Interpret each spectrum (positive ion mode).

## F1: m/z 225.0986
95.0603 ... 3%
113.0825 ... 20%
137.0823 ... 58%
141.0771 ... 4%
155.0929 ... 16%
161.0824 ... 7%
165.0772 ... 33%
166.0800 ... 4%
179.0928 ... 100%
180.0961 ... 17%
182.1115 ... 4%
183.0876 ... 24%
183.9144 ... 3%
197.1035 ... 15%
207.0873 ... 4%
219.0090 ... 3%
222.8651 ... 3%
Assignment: Likely formula C9H12N4O3 ([M+H]+, ion C9H13N4O3+). RT 53 s.
Peak assignments: 113.0825 C4H9N4+ | 137.0823 C6H9N4+ | 141.0771 C5H9N4O+ | 155.0929 C6H11N4O+ | 161.0824 C8H9N4+ | 165.0772 C7H9N4O+ | 179.0928 C8H11N4O+ | 183.0876 C7H11N4O2+ | 197.1035 C8H13N4O2+ | 207.0873 C9H11N4O2+

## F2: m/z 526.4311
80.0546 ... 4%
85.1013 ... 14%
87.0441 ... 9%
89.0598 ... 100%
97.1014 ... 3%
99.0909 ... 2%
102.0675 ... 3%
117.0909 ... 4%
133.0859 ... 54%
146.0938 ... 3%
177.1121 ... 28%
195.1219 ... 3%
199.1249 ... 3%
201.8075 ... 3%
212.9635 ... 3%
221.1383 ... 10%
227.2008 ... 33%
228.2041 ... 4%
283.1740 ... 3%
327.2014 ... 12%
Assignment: Likely formula C27H56O8 ([M+NH4]+, ion C27H60NO8+). Class: Organooxygen compounds. RT 102 s.
Ranked candidates for C27H56O8 [M+NH4]+: CCCCCCCCCCCCCOCCOCCOCCOCCOCCOCCOCCO 30% | CC(C)CCCCCCCCCCOCCOCCOCCOCCOCCOCCOCCO 6% | other 64%
Peak assignments: 85.1013 C6H13+ | 87.0441 C4H7O2+ | 227.2008 C14H27O2+ | 327.2014 C14H31O8+

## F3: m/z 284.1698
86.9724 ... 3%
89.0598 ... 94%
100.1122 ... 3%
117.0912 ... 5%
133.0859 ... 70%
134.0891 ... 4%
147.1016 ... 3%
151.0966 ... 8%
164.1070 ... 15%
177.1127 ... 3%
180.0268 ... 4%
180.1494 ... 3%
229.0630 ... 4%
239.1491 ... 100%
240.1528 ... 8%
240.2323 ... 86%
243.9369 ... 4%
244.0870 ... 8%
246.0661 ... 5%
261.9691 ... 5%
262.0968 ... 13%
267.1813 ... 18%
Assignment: Likely formula C11H22O7 ([M+NH4]+, ion C11H26NO7+). RT 102 s.
Ranked candidates for C11H22O7 [M+NH4]+: O=COCCOCCOCCOCCOCCO (in silico) 21% | other 79%
Peak assignments: 89.0598 C4H9O2+ | 117.0912 C6H13O2+ | 133.0859 C6H13O3+ | 151.0966 C6H15O4+ | 164.1070 C10H14NO+ | 239.1491 C10H23O6+

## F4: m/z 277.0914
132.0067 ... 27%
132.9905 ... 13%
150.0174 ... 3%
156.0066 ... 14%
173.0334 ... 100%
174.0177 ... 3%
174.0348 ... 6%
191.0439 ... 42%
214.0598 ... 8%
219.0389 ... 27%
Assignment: No annotation. RT 106 s.

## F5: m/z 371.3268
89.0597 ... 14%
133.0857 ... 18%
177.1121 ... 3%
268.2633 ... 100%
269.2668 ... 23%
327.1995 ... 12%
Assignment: The ion is C21H43N2O3+. RT 105 s.
Peak assignments: 268.2633 C17H34NO+

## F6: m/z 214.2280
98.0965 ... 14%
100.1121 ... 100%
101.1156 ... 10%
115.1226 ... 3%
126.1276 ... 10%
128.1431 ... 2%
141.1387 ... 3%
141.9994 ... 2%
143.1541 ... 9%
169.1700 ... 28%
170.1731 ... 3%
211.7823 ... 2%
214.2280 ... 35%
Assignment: Likely formula C12H27N3 ([M+H]+, ion C12H28N3+). RT 65 s.
Peak assignments: 98.0965 C6H12N+ | 100.1121 C6H14N+ | 126.1276 C8H16N+ | 143.1541 C8H19N2+ | 169.1700 C10H21N2+ | 214.2280 C12H28N3+ precursor

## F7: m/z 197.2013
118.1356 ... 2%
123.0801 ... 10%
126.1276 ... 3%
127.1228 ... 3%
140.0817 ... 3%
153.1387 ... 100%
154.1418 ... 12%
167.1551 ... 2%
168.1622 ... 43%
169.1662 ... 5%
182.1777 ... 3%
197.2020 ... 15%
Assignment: The ion is C12H25N2+. Another ion of the same compound would help confirm this. RT 67 s.
Peak assignments: 153.1387 C9H17N2+ | 197.2020 C12H25N2+ precursor

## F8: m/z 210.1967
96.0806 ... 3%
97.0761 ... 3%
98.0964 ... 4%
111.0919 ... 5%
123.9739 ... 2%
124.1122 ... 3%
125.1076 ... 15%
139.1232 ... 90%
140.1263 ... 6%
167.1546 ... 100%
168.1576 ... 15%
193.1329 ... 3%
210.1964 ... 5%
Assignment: The ion is C12H24N3+. RT 110 s.
Peak assignments: 111.0919 C6H11N2+ | 125.1076 C7H13N2+ | 139.1232 C8H15N2+ | 167.1546 C10H19N2+ | 210.1964 C12H24N3+ precursor

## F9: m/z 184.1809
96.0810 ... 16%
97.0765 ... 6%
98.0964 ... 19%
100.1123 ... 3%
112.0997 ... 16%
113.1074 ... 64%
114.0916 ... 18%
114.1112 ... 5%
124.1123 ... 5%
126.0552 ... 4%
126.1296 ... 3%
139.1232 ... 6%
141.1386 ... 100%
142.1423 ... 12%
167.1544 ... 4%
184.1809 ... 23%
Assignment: Likely formula C10H21N3 ([M+H]+, ion C10H22N3+). RT 112 s.
Peak assignments: 96.0810 C6H10N+ | 97.0765 C5H9N2+ | 98.0964 C6H12N+ | 113.1074 C6H13N2+ | 124.1123 C8H14N+ | 139.1232 C8H15N2+ | 141.1386 C8H17N2+ | 167.1544 C10H19N2+ | 184.1809 C10H22N3+ precursor

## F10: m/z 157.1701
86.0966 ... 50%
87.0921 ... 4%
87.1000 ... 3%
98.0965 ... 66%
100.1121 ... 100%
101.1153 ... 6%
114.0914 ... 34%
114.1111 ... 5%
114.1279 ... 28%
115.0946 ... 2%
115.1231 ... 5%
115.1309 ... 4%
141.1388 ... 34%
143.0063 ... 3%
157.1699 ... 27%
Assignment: Likely formula C9H20N2 ([M+H]+, ion C9H21N2+). RT 67 s.
Peak assignments: 86.0966 C5H12N+ | 98.0965 C6H12N+ | 100.1121 C6H14N+ | 114.1279 C7H16N+ | 115.1231 C6H15N2+ | 141.1388 C8H17N2+ | 157.1699 C9H21N2+ precursor

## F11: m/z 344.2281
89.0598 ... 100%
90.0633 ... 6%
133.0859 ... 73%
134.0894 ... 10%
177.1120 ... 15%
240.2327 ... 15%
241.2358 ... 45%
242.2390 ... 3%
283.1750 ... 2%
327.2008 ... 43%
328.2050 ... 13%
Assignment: [M+NH4]+ of C14H30O8: heptaethylene glycol, OCCOCCOCCOCCOCCOCCOCCO, or an isomer much like it. Class: Organooxygen compounds. RT 105 s.
Ranked candidates for C14H30O8 [M+NH4]+: heptaethylene glycol, OCCOCCOCCOCCOCCOCCOCCO 47% | other 53%
Peak assignments: 89.0598 C4H9O2+ | 133.0859 C6H13O3+ | 177.1120 C8H17O4+ | 327.2008 C14H31O8+

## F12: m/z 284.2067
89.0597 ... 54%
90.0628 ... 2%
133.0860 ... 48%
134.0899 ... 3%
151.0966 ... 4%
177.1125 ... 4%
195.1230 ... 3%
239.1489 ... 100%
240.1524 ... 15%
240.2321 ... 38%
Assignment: Likely formula C12H26O6 ([M+NH4]+, ion C12H30NO6+). Class: Organooxygen compounds. RT 104 s.
Ranked candidates for C12H26O6 [M+NH4]+: 3,6,9,12,15-Pentaoxaheptadecan-1-ol, CCOCCOCCOCCOCCOCCO 33% | other 67%
Peak assignments: 89.0597 C4H9O2+ | 133.0860 C6H13O3+ | 239.1489 C10H23O6+

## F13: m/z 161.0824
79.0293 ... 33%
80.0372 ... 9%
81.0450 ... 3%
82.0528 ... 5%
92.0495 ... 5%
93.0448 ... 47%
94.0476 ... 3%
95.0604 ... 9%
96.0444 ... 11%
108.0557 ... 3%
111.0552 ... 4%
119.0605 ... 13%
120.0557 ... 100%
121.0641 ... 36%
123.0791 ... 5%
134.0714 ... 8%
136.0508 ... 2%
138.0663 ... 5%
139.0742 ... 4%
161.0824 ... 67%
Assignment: The ion is C8H9N4+. RT 48 s.
Peak assignments: 79.0293 C4H3N2+ | 92.0495 C6H6N+ | 93.0448 C5H5N2+ | 95.0604 C5H7N2+ | 119.0605 C7H7N2+ | 120.0557 C6H6N3+ | 121.0641 C6H7N3+• | 134.0714 C7H8N3+ | 161.0824 C8H9N4+ precursor

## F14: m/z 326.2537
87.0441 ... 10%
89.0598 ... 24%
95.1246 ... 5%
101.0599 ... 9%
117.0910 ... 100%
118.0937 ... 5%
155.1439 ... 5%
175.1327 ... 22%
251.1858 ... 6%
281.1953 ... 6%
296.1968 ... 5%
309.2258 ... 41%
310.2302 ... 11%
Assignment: Likely formula C15H32O6 ([M+NH4]+, ion C15H36NO6+). Class: Organooxygen compounds. RT 101 s.
Ranked candidates for C15H32O6 [M+NH4]+: OCCCOCCCOCCCOCCCOCCCO 41% | PPG (5), CC(O)COC(C)COC(C)COC(C)COC(C)CO 15% | other 44%
Peak assignments: 87.0441 C4H7O2+ | 89.0598 C4H9O2+ | 101.0599 C5H9O2+ | 117.0910 C6H13O2+ | 155.1439 C10H19O+ | 175.1327 C9H19O3+ | 251.1858 C12H27O5+ | 281.1953 C13H29O6+

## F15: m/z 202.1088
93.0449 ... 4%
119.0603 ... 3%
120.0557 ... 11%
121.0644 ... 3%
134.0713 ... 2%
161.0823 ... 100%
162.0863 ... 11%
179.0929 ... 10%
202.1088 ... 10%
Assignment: The ion is C10H12N5+. RT 49 s.
Peak assignments: 93.0449 C5H5N2+ | 120.0557 C6H6N3+ | 161.0823 C8H9N4+ | 202.1088 C10H12N5+ precursor

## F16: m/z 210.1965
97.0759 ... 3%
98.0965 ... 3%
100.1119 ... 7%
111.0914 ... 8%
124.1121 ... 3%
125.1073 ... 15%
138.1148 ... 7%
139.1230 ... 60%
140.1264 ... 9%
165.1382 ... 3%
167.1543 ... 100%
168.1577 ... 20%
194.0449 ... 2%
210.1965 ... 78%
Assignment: The ion is C12H24N3+. RT 64 s.
Peak assignments: 100.1119 C6H14N+ | 111.0914 C6H11N2+ | 125.1073 C7H13N2+ | 139.1230 C8H15N2+ | 167.1543 C10H19N2+ | 210.1965 C12H24N3+ precursor

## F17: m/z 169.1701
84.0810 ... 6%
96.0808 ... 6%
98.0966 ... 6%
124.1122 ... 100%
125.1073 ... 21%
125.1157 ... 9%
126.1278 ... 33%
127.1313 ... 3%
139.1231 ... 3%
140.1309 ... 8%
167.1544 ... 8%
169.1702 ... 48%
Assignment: Likely formula C10H20N2 ([M+H]+, ion C10H21N2+). RT 123 s.
Peak assignments: 84.0810 C5H10N+ | 96.0808 C6H10N+ | 98.0966 C6H12N+ | 124.1122 C8H14N+ | 125.1073 C7H13N2+ | 126.1278 C8H16N+ | 169.1702 C10H21N2+ precursor

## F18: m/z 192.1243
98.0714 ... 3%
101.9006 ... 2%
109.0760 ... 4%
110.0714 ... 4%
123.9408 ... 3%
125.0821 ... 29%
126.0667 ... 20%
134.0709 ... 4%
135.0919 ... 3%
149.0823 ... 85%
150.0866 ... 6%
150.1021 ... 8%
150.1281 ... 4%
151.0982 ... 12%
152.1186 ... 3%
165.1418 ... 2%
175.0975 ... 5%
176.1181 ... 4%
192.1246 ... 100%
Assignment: The ion is C9H14N5+. RT 63 s.
Peak assignments: 109.0760 C6H9N2+ | 110.0714 C5H8N3+ | 125.0821 C5H9N4+ | 134.0709 C7H8N3+ | 149.0823 C7H9N4+ | 150.1021 C8H12N3+ | 151.0982 C7H11N4+ | 175.0975 C9H11N4+ | 192.1246 C9H14N5+ precursor

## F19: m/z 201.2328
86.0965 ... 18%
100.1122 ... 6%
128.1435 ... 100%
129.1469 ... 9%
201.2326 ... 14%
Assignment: Likely formula C12H28N2 ([M+H]+, ion C12H29N2+). RT 69 s.
Ranked candidates for C12H28N2 [M+H]+: N,N,N',N'-tetraethylbutane-1,4-diamine, CCN(CC)CCCCN(CC)CC 14% | other 86%
Peak assignments: 86.0965 C5H12N+ | 100.1122 C6H14N+ | 128.1435 C8H18N+ | 201.2326 C12H29N2+ precursor

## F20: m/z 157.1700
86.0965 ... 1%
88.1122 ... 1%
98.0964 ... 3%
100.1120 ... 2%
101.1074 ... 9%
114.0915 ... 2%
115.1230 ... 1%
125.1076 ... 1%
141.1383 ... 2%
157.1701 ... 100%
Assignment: Likely formula C9H20N2 ([M+H]+, ion C9H21N2+). RT 103 s.
Ranked candidates for C9H20N2 [M+H]+: 1-butyl-4-methylpiperazine, CCCCN1CCN(C)CC1 23% | other 77%
Peak assignments: 86.0965 C5H12N+ | 88.1122 C5H14N+ | 98.0964 C6H12N+ | 100.1120 C6H14N+ | 101.1074 C5H13N2+ | 115.1230 C6H15N2+ | 141.1383 C8H17N2+ | 157.1701 C9H21N2+ precursor

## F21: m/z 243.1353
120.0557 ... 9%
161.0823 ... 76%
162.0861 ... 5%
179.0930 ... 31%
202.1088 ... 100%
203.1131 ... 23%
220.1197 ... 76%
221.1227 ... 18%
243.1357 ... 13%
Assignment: The ion is C12H15N6+. Another ion of the same compound would help confirm this. RT 50 s.
Peak assignments: 120.0557 C6H6N3+ | 161.0823 C8H9N4+ | 202.1088 C10H12N5+ | 243.1357 C12H15N6+ precursor

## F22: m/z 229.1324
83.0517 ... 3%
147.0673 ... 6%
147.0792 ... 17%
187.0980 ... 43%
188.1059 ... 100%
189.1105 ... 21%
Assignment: Unknown. RT 50 s.

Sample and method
Acquired on: Q Exactive
Method: HILIC positive DDA Q Exactive
Run type: blank
Title: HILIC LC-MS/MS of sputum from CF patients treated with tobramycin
